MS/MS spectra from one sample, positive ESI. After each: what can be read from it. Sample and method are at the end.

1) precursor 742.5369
strong (>30%): 601.519 [C39H69O4+] 602.522
medium (5-30%): 184.073 [C5H15NO4P+] 304.262 [C20H34NO+] 306.279 [C20H36NO+] 603.528
weak (<5%): 263.236 [C18H31O+] 265.253 [C18H33O+] 308.294 [C20H38NO+]
Result: The ion is C41H77NO8P+. It comes off at 566 s.

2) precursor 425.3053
strong (>30%): 167.070 [C9H11O3+]
medium (5-30%): 81.070 [C6H9+] 93.070 [C7H9+] 95.085 [C7H11+] 107.084 [C8H11+] 109.100 121.101 [C9H13+] 123.115 [C9H15+] 135.116 [C10H15+] 137.132 [C10H17+] 147.115 149.132 [C11H17+] 163.148 [C12H19+] 168.073 187.111 [C13H15O+] 189.164 [C14H21+] 207.100 [C12H15O3+] 215.106 [C14H15O2+] 221.116 [C13H17O3+] 233.117 [C14H17O3+]
weak (<5%): 145.102 161.129 175.146 177.160 179.069 [C10H11O3+]
Result: The ion is C28H41O3+. It comes off at 566 s.
Structure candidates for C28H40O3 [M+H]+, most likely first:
26% COC1=CC(=O)C(C)=C(CC=C(C)CCC=C(C)CCC=C(C)CCC=C(C)C)C1=O
74% not listed

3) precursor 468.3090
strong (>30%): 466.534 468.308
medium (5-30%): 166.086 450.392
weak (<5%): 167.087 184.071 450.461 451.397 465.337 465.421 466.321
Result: Not annotated. It comes off at 572 s.

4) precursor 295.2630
strong (>30%): 81.069 [C6H9+] 83.085 [C6H11+] 95.085 [C7H11+] 97.101 [C7H13+] 105.070 [C8H9+] 107.085 [C8H11+] 109.101 [C8H13+] 119.085 [C9H11+] 121.098 123.116 [C9H15+] 133.101 [C10H13+] 135.117 [C10H15+] 137.094 147.114 149.129 161.131 175.148 245.224
medium (5-30%): 67.055 79.055 91.054 [C7H7+] 93.070 [C7H9+] 137.134 151.112 [C10H15O+] 151.150 163.147 [C12H19+] 189.163 263.240
Result: The ion is C19H35O2+. Class: Fatty Acyls. It comes off at 573 s.

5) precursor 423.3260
strong (>30%): 165.091 [C10H13O2+]
medium (5-30%): 81.070 [C6H9+] 95.085 [C7H11+] 107.085 [C8H11+] 109.101 [C8H13+] 121.101 [C9H13+] 123.116 [C9H15+] 135.115 137.097 [C9H13O+] 137.132 [C10H17+] 149.096 [C10H13O+] 149.132 [C11H17+] 163.146 166.095 177.090 [C11H13O2+] 179.107 [C11H15O2+] 191.107 [C12H15O2+] 203.107 205.121 [C13H17O2+] 231.137 [C15H19O2+]
weak (<5%): 93.068 119.086 189.127 [C13H17O+] 203.140 217.120 [C14H17O2+] 219.137 [C14H19O2+]
Result: The ion is C29H43O2+. It comes off at 575 s.
Structure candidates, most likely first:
30% Vatiquinone, CC(C)=CCCC(C)=CCCC(C)=CCCC(C)(O)CCC1=C(C)C(=O)C(C)=C(C)C1=O as [M+H-H2O]+
10% CC(C)=CCCC(C)=CC=CC(C)=CCCC1(C)CCc2c(C)c(O)c(C)c(C)c2O1 as [M+H]+
60% not listed

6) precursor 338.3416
strong (>30%): 83.085 [C6H11+] 97.101 [C7H13+] 100.076 [C5H10NO+] 107.085 [C8H11+] 109.100 111.080 [C7H11O+] 114.091 [C6H12NO+] 121.101 [C9H13+] 135.117 [C10H15+] 149.133 [C11H17+] 303.306 338.341 [C22H44NO+ (precursor)]
medium (5-30%): 81.070 [C6H9+] 93.070 [C7H9+] 95.085 [C7H11+] 97.065 [C6H9O+] 111.116 [C8H15+] 125.095 [C8H13O+] 128.107 [C7H14NO+] 139.111 [C9H15O+] 142.122 [C8H16NO+] 153.128 [C10H17O+] 156.138 [C9H18NO+] 163.148 [C12H19+] 167.140 170.154 [C10H20NO+] 177.165 321.314 [C22H41O+ (NH3 lost)]
Result: FA 22:1 amide, C22H43NO, [M+H]+ (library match). It comes off at 583 s.

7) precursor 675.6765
strong (>30%): 338.342 [C22H44NO+]
medium (5-30%): 303.304 [C22H39+] 321.315 [C22H41O+] 322.318 339.345 672.489
weak (<5%): 111.116 [C8H15+] 135.116 [C10H15+]
Result: The ion is C44H87N2O2+. It comes off at 584 s.

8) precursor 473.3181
strong (>30%): 305.130 [C17H22O3P+] 361.192 [C21H30O3P+]
medium (5-30%): 249.067 [C13H14O3P+] 306.133 362.195 417.255 [C25H38O3P+ (C4H8 lost)] 418.259
weak (<5%): 363.197 456.418
Result: C29H46O3P+; most likely C29H45O3P as [M+H]+. No structure assigned. It comes off at 587 s.
Structure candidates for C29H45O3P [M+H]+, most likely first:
25% CC(C)(C)c1ccc(OP(C)(=O)Oc2ccc(C(C)(C)C)cc2C(C)(C)C)c(C(C)(C)C)c1
14% bis(2,4-ditert-butylphenyl) methyl phosphite, COP(Oc1ccc(C(C)(C)C)cc1C(C)(C)C)Oc1ccc(C(C)(C)C)cc1C(C)(C)C
11% Cc1cc(C(C)(C)C)c(OP(O)Oc2ccc(C(C)(C)C)cc2C(C)(C)C)c(C(C)(C)C)c1
50% not listed

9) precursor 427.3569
strong (>30%): 427.357 [C29H47O2+ (precursor)]
medium (5-30%): 81.071 83.085 [C6H11+] 95.087 107.085 [C8H11+] 109.100 [C8H13+] 135.118 145.102 147.115 163.113 165.090 [C10H13O2+] 167.071 177.127 [C12H17O+] 199.148 [C15H19+] 205.121 [C13H17O2+] 271.205 [C19H27O+] 409.344 [C29H45O+ (H2O lost)] 410.350 424.410 425.341
weak (<5%): 67.055 [C5H7+] 121.102 [C9H13+] 133.097 137.132 [C10H17+] 161.128 175.113 175.146 391.335 [C29H43+ (2 H2O lost)]
Result: The ion is C29H47O2+. It comes off at 588 s.
Structure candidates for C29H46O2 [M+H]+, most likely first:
6% CC(C)=CC(O)CC(C)C1CCC2C3CC=C4C(C)(C)C(=O)CCC4(C)C3CCC12C
4% CCC1(O)CCC2(C)C(=CCC3C2CCC2(C)C(C(C)C(O)CCC4=CC4)CCC32)C1
4% CCC(C=CC(C)C1CCC2C3CC(=O)C4(O)CC=CCC4(C)C3CCC12C)C(C)C
86% not listed

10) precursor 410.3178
strong (>30%): 151.074 [C9H11O2+]
medium (5-30%): 95.085 [C7H11+] 150.066 [C9H10O2+•] 152.081 165.090 [C10H13O2+] 177.091 [C11H13O2+] 189.090 [C12H13O2+] 191.107 [C12H15O2+] 203.106 [C13H15O2+] 205.121 [C13H17O2+] 206.129
weak (<5%): 81.070 [C6H9+] 107.084 [C8H11+] 109.101 [C8H13+] 149.132 [C11H17+] 163.075 [C10H11O2+] 217.122 [C14H17O2+]
Result: Level 4: C28H42O2+. It comes off at 592 s.

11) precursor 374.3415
strong (>30%): 105.070 [C8H9+] 136.111 [C9H14N+] 374.341 [C25H44NO+ (precursor)]
medium (5-30%): 106.074 137.114 270.279 [C17H36NO+]
Result: C25H44NO+; most likely C25H43NO as [M+H]+. No structure assigned. It comes off at 594 s.
Structure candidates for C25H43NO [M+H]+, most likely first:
22% CCCCCCCCCCCCCCCC(=O)N(C)CCc1ccccc1 (in silico)
78% not listed

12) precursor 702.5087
strong (>30%): 184.073 [C5H15NO4P+]
medium (5-30%): 185.075 702.504 [C38H73NO8P+ (precursor)]
Result: Lipid: PC 30:2 (C38H72NO8P, [M+H]+). It comes off at 600 s.

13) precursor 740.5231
strong (>30%): 184.073 [C5H15NO4P+] 597.488 [C39H65O4+]
medium (5-30%): 304.264 [C20H34NO+] 598.491 599.494 601.521 602.525 738.545 740.525 [C41H75NO8P+ (precursor)]
weak (<5%): 185.077 305.264 306.278 [C20H36NO+]
Result: The ion is C41H75NO8P+. Class: Glycerophospholipids. It comes off at 605 s.

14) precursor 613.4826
strong (>30%): 335.258 [C21H35O3+] 613.482 [C39H65O5+ (precursor)]
medium (5-30%): 95.085 [C7H11+] 107.085 [C8H11+] 109.100 [C8H13+] 121.101 [C9H13+] 123.116 [C9H15+] 133.101 [C10H13+] 135.116 [C10H15+] 147.117 [C11H15+] 149.132 [C11H17+] 159.116 [C12H15+] 161.131 [C12H17+] 173.131 [C13H17+] 187.148 [C14H19+] 259.205 [C18H27O+] 261.221 [C18H29O+] 333.242 [C21H33O3+] 336.261 337.272 [C21H37O3+] 521.436 [C36H57O2+ (C3H8O3 lost)] 539.444 [C36H59O3+ (C3H6O2 lost)] 595.471 [C39H63O4+ (H2O lost)] 596.473
weak (<5%): 119.085 [C9H11+] 145.101 [C11H13+] 163.148 [C12H19+] 175.148 [C13H19+]
Result: C39H65O5+; most likely C39H64O5 as [M+H]+. No structure assigned. It comes off at 609 s.

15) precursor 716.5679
strong (>30%): 264.268 [C18H34N+] 518.492 [C34H64NO2+]
medium (5-30%): 252.268 [C17H34N+] 253.271 265.271 282.279 [C18H36NO+] 304.263 [C20H34NO+] 306.280 [C20H36NO+] 506.494 [C33H64NO2+] 519.497 520.506 [C34H66NO2+] 536.504 [C34H66NO3+] 537.505 698.555 [C40H76NO8+ (H2O lost)]
weak (<5%): 184.073 272.259 [C16H34NO2+] 507.497 699.561
Result: C40H78NO9+; most likely C40H77NO9 as [M+H]+. No structure assigned. It comes off at 617 s.

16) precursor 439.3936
strong (>30%): 95.085 [C7H11+] 107.086 [C8H11+] 109.101 [C8H13+] 119.086 [C9H11+] 121.101 [C9H13+] 123.116 [C9H15+] 133.100 [C10H13+] 135.116 [C10H15+] 145.101 [C11H13+] 147.116 [C11H15+] 149.131 [C11H17+] 159.115 161.131 [C12H17+] 163.148 [C12H19+] 175.148 [C13H19+] 177.162 [C13H21+] 189.164 [C14H21+] 201.165 439.397 [C31H51O+ (precursor)]
medium (5-30%): 93.069 [C7H9+] 97.100 [C7H13+] 105.070 [C8H9+] 137.132 [C10H17+] 165.089 173.131 203.180 219.211 [C16H27+] 297.258 [C22H33+]
Result: The ion is C31H51O+. It comes off at 618 s.

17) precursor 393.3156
strong (>30%): 268.182 [C19H24O+•] 393.315 [C28H41O+ (precursor)]
medium (5-30%): 224.154 241.157 [C17H21O+] 253.158 [C18H21O+] 267.173 [C19H23O+] 269.185
weak (<5%): 109.101 [C8H13+] 199.112 [C14H15O+] 209.131 [C16H17+] 215.142 [C15H19O+]
Result: The ion is best explained as C28H41O+. It comes off at 625 s.

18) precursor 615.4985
strong (>30%): 615.499 [C39H67O5+ (precursor)]
medium (5-30%): 175.148 [C13H19+] 337.274 [C21H37O3+] 523.451 [C36H59O2+ (C3H8O3 lost)] 541.462 [C36H61O3+ (C3H6O2 lost)] 597.489 [C39H65O4+ (H2O lost)] 598.490 612.466
weak (<5%): 95.085 [C7H11+] 107.085 [C8H11+] 109.100 [C8H13+] 119.085 [C9H11+] 121.101 [C9H13+] 133.100 [C10H13+] 135.117 [C10H15+] 145.101 [C11H13+] 147.117 [C11H15+] 149.132 [C11H17+] 161.132 [C12H17+] 163.148 [C12H19+] 173.131 189.164 [C14H21+] 261.220 [C18H29O+] 301.252 [C21H33O+] 335.258 [C21H35O3+] 503.375 524.454 [C36H60O2+•] 613.476
Result: The ion is C39H67O5+. Class: Glycerolipids. It comes off at 626 s.

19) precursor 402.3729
strong (>30%): 105.069 [C8H9+] 136.111 [C9H14N+] 402.373 [C27H48NO+ (precursor)]
medium (5-30%): 137.116 298.310 [C19H40NO+]
weak (<5%): 106.073 299.315
Result: C27H48NO+; most likely C27H47NO as [M+H]+. No structure assigned. It comes off at 627 s.
Structure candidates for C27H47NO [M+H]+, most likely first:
22% CCCCCCCCCCCCCCCCCC(=O)N(C)CCc1ccccc1 (in silico)
78% not listed

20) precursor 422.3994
strong (>30%): 96.043 [C5H6NO+] 170.118 [C9H16NO2+] 324.326 [C21H42NO+ (C6H10O lost)] 348.327 [C23H42NO+ (C4H10O lost)] 422.398 [C27H52NO2+ (precursor)]
medium (5-30%): 109.100 [C8H13+] 135.077 135.115 [C10H15+] 139.110 149.096 [C10H13O+] 152.107 [C9H14NO+] 153.053 153.115 165.089 222.186 [C14H24NO+] 306.317 307.322 325.329 349.325 362.341 [C24H44NO+ (C3H8O lost)] 394.405 [C26H52NO+ (CO lost)] 404.389 [C27H50NO+ (H2O lost)] 405.397 406.396 419.349 420.348
weak (<5%): 81.068 137.097 [C9H13O+]
Result: Ion formula probably C27H52NO2+. It comes off at 628 s.

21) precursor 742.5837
strong (>30%): 262.252 [C18H32N+]
medium (5-30%): 184.073 250.252 [C17H32N+] 263.256 280.262 [C18H34NO+] 300.290 [C18H38NO2+] 532.509 [C35H66NO2+] 544.509 [C36H66NO2+] 545.512 546.522 [C36H68NO2+] 562.520 [C36H68NO3+] 563.523 724.573 [C42H78NO8+ (H2O lost)] 725.575
weak (<5%): 233.227 [C17H29+] 245.225 [C18H29+] 304.263 [C20H34NO+]
Result: C42H80NO9+; most likely C42H79NO9 as [M+H]+. No structure assigned. Class: Sphingolipids. It comes off at 630 s.

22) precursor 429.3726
strong (>30%): 165.091 [C10H13O2+]
medium (5-30%): 137.095 [C9H13O+] 149.095 [C10H13O+] 163.111 [C11H15O+] 164.083 166.094 177.090 [C11H13O2+] 191.106 [C12H15O2+] 205.121 [C13H17O2+] 219.138 [C14H19O2+] 429.373 [C29H49O2+ (precursor)]
weak (<5%): 135.081 [C9H11O+] 233.153 [C15H21O2+]
Result: The ion is C29H49O2+. Class: Prenol lipids. It comes off at 632 s.

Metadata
Source given for the study: food metagenome
Instrument: maXis
Method: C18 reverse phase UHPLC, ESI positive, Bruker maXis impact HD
Setting: solid material, frozen
Food category: food_source_plant
Extract: ethanol-water (19:1)
Material: Grain_mixture_only_brewing
Data set: GFOP - Food - Beverage - Data set 1
Tags: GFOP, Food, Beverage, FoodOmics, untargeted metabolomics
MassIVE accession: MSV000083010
